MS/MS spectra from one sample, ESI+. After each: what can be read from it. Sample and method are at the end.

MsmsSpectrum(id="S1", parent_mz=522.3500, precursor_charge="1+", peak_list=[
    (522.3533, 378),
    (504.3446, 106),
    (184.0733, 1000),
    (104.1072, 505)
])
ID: Composition C26H53NO7P+; not identified further. Likely class: Glycerophospholipids. Retention time: 24.3 min.
Fragment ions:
104.1072 C5H14NO+
184.0733 C5H15NO4P+
504.3446 C26H51NO6P+
522.3533 C26H53NO7P+ (precursor)

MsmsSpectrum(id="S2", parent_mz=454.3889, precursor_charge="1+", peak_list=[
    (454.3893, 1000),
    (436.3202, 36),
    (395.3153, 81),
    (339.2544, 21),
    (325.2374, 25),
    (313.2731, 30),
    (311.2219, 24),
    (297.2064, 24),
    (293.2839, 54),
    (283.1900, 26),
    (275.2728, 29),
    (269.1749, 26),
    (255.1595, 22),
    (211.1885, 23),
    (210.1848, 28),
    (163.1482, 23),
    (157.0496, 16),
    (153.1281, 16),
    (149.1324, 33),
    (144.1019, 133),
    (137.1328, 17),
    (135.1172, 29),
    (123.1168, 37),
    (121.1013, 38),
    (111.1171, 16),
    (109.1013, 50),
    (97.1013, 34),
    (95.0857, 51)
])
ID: Composition C27H52NO4+; not identified further. Retention time: 24.7 min.
Fragment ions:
95.0857 C7H11+
97.1013 C7H13+
109.1013 C8H13+
111.1171 C8H15+
121.1013 C9H13+
123.1168 C9H15+
135.1172 C10H15+
137.1328 C10H17+
144.1019 C7H14NO2+
149.1324 C11H17+
153.1281 C10H17O+
157.0496 C7H9O4+
163.1482 C12H19+
210.1848 C13H24NO+
255.1595 C14H23O4+
269.1749 C15H25O4+
275.2728 C20H35+
283.1900 C16H27O4+
293.2839 C20H37O+
297.2064 C17H29O4+
311.2219 C18H31O4+
313.2731 C19H37O3+
325.2374 C19H33O4+
339.2544 C20H35O4+
395.3153 C24H43O4+
454.3893 C27H52NO4+ (precursor)

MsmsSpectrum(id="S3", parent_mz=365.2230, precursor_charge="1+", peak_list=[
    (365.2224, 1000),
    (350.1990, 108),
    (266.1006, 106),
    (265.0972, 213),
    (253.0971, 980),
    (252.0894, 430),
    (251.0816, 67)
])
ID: Likely formula C23H28N2O2 ([M+H]+, ion C23H29N2O2+). Likely class: Anthracenes. Retention time: 24.5 min.
Fragment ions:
251.0816 C15H11N2O2+
252.0894 C15H12N2O2+•
253.0971 C15H13N2O2+
265.0972 C16H13N2O2+
350.1990 C22H26N2O2+•
365.2224 C23H29N2O2+ (precursor)
Ranked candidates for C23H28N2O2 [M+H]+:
1-(methylamino)-4-(octylamino)anthracene-9,10-dione, CCCCCCCCNc1ccc(NC)c2c1C(=O)c1ccccc1C2=O 0.48
1-(2-ethylhexylamino)-4-(methylamino)anthracene-9,10-dione, CCCCC(CC)CNc1ccc(NC)c2c1C(=O)c1ccccc1C2=O 0.03
not listed 0.49

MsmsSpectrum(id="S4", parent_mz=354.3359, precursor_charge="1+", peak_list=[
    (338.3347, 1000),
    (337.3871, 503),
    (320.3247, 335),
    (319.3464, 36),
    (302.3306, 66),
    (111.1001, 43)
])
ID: Unassigned. Retention time: 24.1 min.

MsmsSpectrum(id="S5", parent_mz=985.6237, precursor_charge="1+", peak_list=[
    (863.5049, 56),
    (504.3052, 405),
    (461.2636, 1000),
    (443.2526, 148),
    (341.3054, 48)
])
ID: Composition C46H96N2NaO14P2+; not identified further. Likely class: Glycerophospholipids. Retention time: 24.2 min.

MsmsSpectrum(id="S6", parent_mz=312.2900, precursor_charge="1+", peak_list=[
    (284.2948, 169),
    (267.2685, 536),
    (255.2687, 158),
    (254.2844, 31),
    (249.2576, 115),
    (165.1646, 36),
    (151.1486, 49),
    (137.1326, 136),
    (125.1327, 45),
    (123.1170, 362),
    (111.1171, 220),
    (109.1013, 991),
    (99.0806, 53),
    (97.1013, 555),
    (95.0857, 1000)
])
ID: Likely formula C19H37NO2 ([M+H]+, ion C19H38NO2+). Retention time: 24.8 min.
Fragment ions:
95.0857 C7H11+
97.1013 C7H13+
99.0806 C6H11O+
109.1013 C8H13+
111.1171 C8H15+
123.1170 C9H15+
125.1327 C9H17+
137.1326 C10H17+
151.1486 C11H19+
249.2576 C18H33+
255.2687 C17H35O+
267.2685 C18H35O+
284.2948 C18H38NO+
Ranked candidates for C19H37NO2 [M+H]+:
CCCCCCCCCCCCCCCC(=O)CCNC=O (in silico) 0.15
N-formyloctadecanamide, CCCCCCCCCCCCCCCCCC(=O)NC=O 0.03
not listed 0.82

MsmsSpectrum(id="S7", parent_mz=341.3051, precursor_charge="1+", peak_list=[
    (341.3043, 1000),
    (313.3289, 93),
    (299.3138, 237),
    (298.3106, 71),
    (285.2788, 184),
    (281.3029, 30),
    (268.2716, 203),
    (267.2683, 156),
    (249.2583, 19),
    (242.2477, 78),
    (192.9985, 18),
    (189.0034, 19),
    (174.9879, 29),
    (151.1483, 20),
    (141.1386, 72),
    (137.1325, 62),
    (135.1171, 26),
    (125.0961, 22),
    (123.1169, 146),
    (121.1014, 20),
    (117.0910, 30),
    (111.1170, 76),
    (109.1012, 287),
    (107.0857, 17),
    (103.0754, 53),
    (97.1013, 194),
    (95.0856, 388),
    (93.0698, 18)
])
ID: Composition C21H41O3+; not identified further. Retention time: 23.2 min.
Fragment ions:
93.0698 C7H9+
95.0856 C7H11+
97.1013 C7H13+
103.0754 C5H11O2+
107.0857 C8H11+
109.1012 C8H13+
111.1170 C8H15+
117.0910 C6H13O2+
121.1014 C9H13+
123.1169 C9H15+
125.0961 C8H13O+
135.1171 C10H15+
137.1325 C10H17+
151.1483 C11H19+
249.2583 C18H33+
267.2683 C18H35O+
285.2788 C18H37O2+
341.3043 C21H41O3+ (precursor)

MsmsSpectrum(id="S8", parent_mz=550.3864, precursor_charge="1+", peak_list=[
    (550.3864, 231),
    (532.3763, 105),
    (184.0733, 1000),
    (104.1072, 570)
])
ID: [M+H]+ of LPC 20:1, C28H56NO7P (rule-based lipid annotation). Retention time: 24.1 min.
Fragment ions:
104.1072 C5H14NO+
184.0733 C5H15NO4P+
532.3763 C28H55NO6P+
550.3864 C28H57NO7P+ (precursor)

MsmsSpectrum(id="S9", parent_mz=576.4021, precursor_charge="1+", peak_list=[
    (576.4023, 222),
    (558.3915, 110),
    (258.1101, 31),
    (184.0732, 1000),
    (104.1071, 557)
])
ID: LPC 22:2, C30H58NO7P, [M+H]+; lysophosphatidylcholine by its class-specific fragments. Retention time: 25.4 min.
Fragment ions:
104.1071 C5H14NO+
184.0732 C5H15NO4P+
558.3915 C30H57NO6P+
576.4023 C30H59NO7P+ (precursor)

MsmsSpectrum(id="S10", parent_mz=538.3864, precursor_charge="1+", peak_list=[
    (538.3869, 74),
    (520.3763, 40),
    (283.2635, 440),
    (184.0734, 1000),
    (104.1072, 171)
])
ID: Lipid: LPC 19:0 (C27H56NO7P, [M+H]+). The spectrum gives chain length, not branching or attachment site. Retention time: 24.9 min.
Fragment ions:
104.1072 C5H14NO+
184.0734 C5H15NO4P+
283.2635 C18H35O2+
520.3763 C27H55NO6P+
538.3869 C27H57NO7P+ (precursor)

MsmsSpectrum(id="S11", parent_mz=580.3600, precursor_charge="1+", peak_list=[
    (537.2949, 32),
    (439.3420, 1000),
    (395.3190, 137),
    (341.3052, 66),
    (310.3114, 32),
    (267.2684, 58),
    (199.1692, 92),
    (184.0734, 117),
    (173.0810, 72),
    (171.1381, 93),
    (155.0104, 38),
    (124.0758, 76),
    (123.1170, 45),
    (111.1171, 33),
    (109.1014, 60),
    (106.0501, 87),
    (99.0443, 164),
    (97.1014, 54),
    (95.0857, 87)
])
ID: Composition C28H55NO9P+; not identified further. Likely class: Glycerophospholipids. Retention time: 24.0 min.
Fragment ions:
95.0857 C7H11+
97.1014 C7H13+
99.0443 C5H7O2+
106.0501 C3H8NO3+
109.1014 C8H13+
123.1170 C9H15+
124.0758 C7H10NO+
171.1381 C10H19O2+
173.0810 C8H13O4+
184.0734 C5H15NO4P+
199.1692 C12H23O2+
267.2684 C18H35O+
341.3052 C21H41O3+
439.3420 C26H47O5+

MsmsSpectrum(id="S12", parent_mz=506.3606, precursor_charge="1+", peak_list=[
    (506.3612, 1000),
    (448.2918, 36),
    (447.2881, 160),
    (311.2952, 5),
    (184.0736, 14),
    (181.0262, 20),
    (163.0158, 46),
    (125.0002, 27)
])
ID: LPC O-18:2, C26H52NO6P, [M+H]+ (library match). (ether lysophosphatidylcholine). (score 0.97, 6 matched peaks). Retention time: 23.8 min.
Fragment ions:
125.0002 C2H6O4P+
163.0158 C5H8O4P+
181.0262 C5H10O5P+
184.0736 C5H15NO4P+
447.2881 C23H44O6P+
506.3612 C26H53NO6P+ (precursor)

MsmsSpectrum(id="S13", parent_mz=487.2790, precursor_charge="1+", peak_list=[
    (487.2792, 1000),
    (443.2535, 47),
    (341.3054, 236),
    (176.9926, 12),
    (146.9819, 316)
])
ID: Likely formula C23H45O7P ([M+Na]+, ion C23H45NaO7P+). Likely class: Glycerophospholipids. Retention time: 23.4 min.
Fragment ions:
146.9819 C2H5NaO4P+
341.3054 C21H41O3+
487.2792 C23H45NaO7P+ (precursor)
Ranked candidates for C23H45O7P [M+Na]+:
CCCCCCCCCCCCCCCCCC(=O)OCC(O)COP1(=O)OCCO1 (in silico) 0.19
not listed 0.81

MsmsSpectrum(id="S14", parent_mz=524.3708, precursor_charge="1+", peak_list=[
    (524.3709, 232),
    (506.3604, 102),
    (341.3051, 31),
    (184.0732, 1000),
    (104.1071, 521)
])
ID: LPC 18:0, C26H54NO7P, [M+H]+; lysophosphatidylcholine by its class-specific fragments. Branching and the place of the chain on the backbone are not determined. Retention time: 23.3 min.
Fragment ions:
104.1071 C5H14NO+
184.0732 C5H15NO4P+
506.3604 C26H53NO6P+
524.3709 C26H55NO7P+ (precursor)

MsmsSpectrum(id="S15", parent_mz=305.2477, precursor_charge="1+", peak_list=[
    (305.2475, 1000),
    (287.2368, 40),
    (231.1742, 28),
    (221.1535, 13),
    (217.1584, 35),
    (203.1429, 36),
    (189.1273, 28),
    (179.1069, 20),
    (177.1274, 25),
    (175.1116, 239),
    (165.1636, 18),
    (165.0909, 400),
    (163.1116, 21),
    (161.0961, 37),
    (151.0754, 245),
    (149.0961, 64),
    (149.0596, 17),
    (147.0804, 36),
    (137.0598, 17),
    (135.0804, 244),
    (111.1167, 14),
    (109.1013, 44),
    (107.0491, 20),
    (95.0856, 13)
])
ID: Composition C20H33O2+; not identified further. Retention time: 25.2 min.
Fragment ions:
107.0491 C7H7O+
109.1013 C8H13+
135.0804 C9H11O+
137.0598 C8H9O2+
147.0804 C10H11O+
149.0596 C9H9O2+
149.0961 C10H13O+
151.0754 C9H11O2+
161.0961 C11H13O+
163.1116 C11H15O+
165.0909 C10H13O2+
165.1636 C12H21+
175.1116 C12H15O+
177.1274 C12H17O+
179.1069 C11H15O2+
189.1273 C13H17O+
203.1429 C14H19O+
217.1584 C15H21O+
231.1742 C16H23O+
287.2368 C20H31O+
305.2475 C20H33O2+ (precursor)

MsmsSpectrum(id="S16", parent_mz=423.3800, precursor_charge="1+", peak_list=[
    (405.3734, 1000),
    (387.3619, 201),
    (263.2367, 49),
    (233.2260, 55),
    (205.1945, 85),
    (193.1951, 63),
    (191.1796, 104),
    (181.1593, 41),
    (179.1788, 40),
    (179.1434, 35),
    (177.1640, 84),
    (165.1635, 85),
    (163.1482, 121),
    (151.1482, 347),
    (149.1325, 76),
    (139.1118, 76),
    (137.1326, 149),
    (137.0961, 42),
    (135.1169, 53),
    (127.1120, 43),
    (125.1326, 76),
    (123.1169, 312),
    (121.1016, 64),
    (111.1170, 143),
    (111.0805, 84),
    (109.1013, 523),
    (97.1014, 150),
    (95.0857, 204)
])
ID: Composition C27H51O3+; not identified further. Retention time: 24.9 min.
Fragment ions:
95.0857 C7H11+
97.1014 C7H13+
109.1013 C8H13+
111.0805 C7H11O+
111.1170 C8H15+
121.1016 C9H13+
123.1169 C9H15+
125.1326 C9H17+
127.1120 C8H15O+
135.1169 C10H15+
137.0961 C9H13O+
137.1326 C10H17+
139.1118 C9H15O+
149.1325 C11H17+
151.1482 C11H19+
163.1482 C12H19+
165.1635 C12H21+
177.1640 C13H21+
179.1788 C13H23+
181.1593 C12H21O+
191.1796 C14H23+
193.1951 C14H25+
205.1945 C15H25+
233.2260 C17H29+
263.2367 C18H31O+
387.3619 C27H47O+
405.3734 C27H49O2+

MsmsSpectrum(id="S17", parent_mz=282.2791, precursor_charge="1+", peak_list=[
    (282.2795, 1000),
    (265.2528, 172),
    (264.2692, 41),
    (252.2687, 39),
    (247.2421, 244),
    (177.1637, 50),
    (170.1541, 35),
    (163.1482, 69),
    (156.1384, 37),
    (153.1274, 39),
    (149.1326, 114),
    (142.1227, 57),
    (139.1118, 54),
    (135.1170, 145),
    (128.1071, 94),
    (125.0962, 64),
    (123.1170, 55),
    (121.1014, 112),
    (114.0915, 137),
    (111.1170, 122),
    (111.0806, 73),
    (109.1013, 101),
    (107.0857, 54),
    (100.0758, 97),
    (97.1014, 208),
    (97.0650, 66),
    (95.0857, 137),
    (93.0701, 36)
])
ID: C18H35NO, seen as [M+H]+: FA 18:1 amide. Retention time: 25.5 min.
Fragment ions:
93.0701 C7H9+
95.0857 C7H11+
97.0650 C6H9O+
97.1014 C7H13+
100.0758 C5H10NO+
107.0857 C8H11+
109.1013 C8H13+
111.0806 C7H11O+
111.1170 C8H15+
114.0915 C6H12NO+
121.1014 C9H13+
123.1170 C9H15+
125.0962 C8H13O+
128.1071 C7H14NO+
135.1170 C10H15+
139.1118 C9H15O+
142.1227 C8H16NO+
149.1326 C11H17+
153.1274 C10H17O+
156.1384 C9H18NO+
170.1541 C10H20NO+
247.2421 C18H31+
265.2528 C18H33O+
282.2795 C18H36NO+ (precursor)

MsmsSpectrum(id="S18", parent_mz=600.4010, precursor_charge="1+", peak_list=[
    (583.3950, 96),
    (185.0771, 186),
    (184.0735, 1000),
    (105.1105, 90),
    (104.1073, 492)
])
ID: Level 3: LPC 24:4 | C32H58NO7P | [M+H]+. Retention time: 23.8 min.
Fragment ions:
104.1073 C5H14NO+
184.0735 C5H15NO4P+

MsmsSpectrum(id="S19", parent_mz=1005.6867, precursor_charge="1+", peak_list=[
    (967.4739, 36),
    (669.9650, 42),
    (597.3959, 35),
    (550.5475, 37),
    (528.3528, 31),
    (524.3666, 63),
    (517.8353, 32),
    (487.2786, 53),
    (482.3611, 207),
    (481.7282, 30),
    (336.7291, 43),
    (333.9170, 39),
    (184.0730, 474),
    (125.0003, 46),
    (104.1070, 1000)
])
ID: No annotation. Retention time: 23.5 min.

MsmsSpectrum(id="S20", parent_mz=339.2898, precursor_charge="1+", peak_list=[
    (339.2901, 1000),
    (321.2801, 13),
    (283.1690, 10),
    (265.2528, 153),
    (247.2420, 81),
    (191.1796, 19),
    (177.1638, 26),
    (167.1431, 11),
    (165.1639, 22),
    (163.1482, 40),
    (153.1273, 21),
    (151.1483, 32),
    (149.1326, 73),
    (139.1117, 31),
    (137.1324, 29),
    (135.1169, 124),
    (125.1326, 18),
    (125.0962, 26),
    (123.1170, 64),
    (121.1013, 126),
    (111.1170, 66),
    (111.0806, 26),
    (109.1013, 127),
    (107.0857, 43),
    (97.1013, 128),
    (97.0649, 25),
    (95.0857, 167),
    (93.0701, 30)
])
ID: Composition C21H39O3+; not identified further. Retention time: 25.0 min.
Fragment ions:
93.0701 C7H9+
95.0857 C7H11+
97.0649 C6H9O+
97.1013 C7H13+
107.0857 C8H11+
109.1013 C8H13+
111.0806 C7H11O+
111.1170 C8H15+
121.1013 C9H13+
123.1170 C9H15+
125.0962 C8H13O+
125.1326 C9H17+
135.1169 C10H15+
137.1324 C10H17+
139.1117 C9H15O+
149.1326 C11H17+
151.1483 C11H19+
153.1273 C10H17O+
163.1482 C12H19+
165.1639 C12H21+
167.1431 C11H19O+
177.1638 C13H21+
191.1796 C14H23+
247.2420 C18H31+
265.2528 C18H33O+
321.2801 C21H37O2+
339.2901 C21H39O3+ (precursor)

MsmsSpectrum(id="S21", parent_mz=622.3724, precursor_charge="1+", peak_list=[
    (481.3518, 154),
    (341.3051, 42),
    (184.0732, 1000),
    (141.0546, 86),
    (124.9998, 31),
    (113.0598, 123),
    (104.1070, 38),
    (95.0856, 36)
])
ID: Composition C30H57NO10P+; not identified further. Likely class: Glycerophospholipids. Retention time: 25.2 min.
Fragment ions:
113.0598 C6H9O2+
141.0546 C7H9O3+
184.0732 C5H15NO4P+
341.3051 C21H41O3+
481.3518 C28H49O6+

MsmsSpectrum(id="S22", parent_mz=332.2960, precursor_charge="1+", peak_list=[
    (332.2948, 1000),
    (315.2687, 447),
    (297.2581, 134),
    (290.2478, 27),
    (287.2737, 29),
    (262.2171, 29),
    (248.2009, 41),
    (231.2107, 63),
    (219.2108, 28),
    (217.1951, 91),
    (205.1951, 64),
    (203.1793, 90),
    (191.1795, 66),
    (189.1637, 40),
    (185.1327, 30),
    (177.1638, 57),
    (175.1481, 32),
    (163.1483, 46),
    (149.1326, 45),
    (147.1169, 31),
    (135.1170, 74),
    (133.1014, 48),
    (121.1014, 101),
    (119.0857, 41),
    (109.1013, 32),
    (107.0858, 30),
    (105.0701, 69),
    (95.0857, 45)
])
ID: Composition C22H38NO+; not identified further. Likely class: Fatty Acyls. Retention time: 24.8 min.
Fragment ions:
95.0857 C7H11+
105.0701 C8H9+
107.0858 C8H11+
109.1013 C8H13+
119.0857 C9H11+
121.1014 C9H13+
133.1014 C10H13+
135.1170 C10H15+
147.1169 C11H15+
149.1326 C11H17+
163.1483 C12H19+
175.1481 C13H19+
177.1638 C13H21+
189.1637 C14H21+
191.1795 C14H23+
203.1793 C15H23+
205.1951 C15H25+
217.1951 C16H25+
219.2108 C16H27+
231.2107 C17H27+
248.2009 C16H26NO+
262.2171 C17H28NO+
287.2737 C21H35+
290.2478 C19H32NO+
297.2581 C22H33+
315.2687 C22H35O+
332.2948 C22H38NO+ (precursor)

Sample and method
Organism: Mus musculus; MERS coronavirus
MS platform: LTQ Orbitrap Velos
This injection: method: lipidomics LC-MS/MS positive mode, LTQ Orbitrap Velos, HSS T3; material: lung; dose: 5x10^6 pfu; time: day 7; strain: C57BL/6J-hDPP4; treatment: icMERS-CoV MA1 infection, 5x10^6 pfu
Dataset: Mouse lung lipidome response to an icMERS coronavirus MM001
Accession: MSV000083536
